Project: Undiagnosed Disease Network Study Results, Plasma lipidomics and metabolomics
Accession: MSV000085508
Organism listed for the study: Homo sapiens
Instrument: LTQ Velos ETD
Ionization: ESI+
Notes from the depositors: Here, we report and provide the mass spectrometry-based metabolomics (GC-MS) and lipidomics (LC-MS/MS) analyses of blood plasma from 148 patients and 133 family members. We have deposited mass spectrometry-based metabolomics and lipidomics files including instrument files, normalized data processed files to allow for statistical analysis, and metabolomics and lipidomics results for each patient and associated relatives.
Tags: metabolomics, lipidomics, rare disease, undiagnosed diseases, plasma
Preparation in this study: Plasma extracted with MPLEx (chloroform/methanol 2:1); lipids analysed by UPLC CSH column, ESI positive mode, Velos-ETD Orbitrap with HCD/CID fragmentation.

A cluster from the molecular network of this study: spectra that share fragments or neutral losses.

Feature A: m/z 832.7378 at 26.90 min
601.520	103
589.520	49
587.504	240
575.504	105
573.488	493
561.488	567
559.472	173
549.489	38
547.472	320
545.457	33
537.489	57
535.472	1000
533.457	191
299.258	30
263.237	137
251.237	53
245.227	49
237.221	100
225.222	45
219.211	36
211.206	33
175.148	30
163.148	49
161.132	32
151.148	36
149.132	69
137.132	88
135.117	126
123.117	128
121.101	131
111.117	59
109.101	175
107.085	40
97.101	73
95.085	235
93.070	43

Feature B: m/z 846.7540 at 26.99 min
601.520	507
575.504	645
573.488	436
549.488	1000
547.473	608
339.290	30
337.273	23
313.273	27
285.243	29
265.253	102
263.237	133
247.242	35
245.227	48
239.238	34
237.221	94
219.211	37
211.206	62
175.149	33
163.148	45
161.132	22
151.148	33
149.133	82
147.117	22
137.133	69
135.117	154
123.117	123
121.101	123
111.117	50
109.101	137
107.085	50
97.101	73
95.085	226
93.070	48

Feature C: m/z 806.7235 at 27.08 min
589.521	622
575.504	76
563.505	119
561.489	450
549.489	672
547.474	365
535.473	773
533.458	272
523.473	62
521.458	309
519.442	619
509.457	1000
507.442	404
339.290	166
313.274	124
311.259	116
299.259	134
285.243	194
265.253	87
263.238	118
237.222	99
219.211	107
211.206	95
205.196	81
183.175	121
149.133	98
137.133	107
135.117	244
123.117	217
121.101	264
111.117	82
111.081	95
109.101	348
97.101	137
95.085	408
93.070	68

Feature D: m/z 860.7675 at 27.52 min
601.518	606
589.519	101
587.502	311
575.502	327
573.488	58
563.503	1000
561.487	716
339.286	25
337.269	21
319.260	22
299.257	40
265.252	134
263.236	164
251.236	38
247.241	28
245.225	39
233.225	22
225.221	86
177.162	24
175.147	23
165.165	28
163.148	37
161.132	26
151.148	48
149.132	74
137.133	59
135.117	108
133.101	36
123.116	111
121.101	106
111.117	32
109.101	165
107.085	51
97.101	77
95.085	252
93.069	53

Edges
A to D: +28.030, +C2H4
A to B: +14.016, +CH2
C to A: +26.014, +C2H2

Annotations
A: [M+NH4]+ of TG 49:3, C52H94O6 (rule-based lipid annotation).
D: Fragment formulas: 601.518 C39H69O4+, 563.503 C36H67O4+, 561.487 C36H65O4+. Level 3: TG 51:3 | C54H98O6 | [M+NH4]+. Only the total of carbons and double bonds is known.
B: [M+NH4]+ of TG 50:3, C53H96O6 (rule-based lipid annotation). Only the total of carbons and double bonds is known.
C: Fragment formulas: 589.521 C38H69O4+, 549.489 C35H65O4+, 535.473 C34H63O4+, 509.457 C32H61O4+. Lipid: TG 47:2 (C50H92O6, [M+NH4]+).
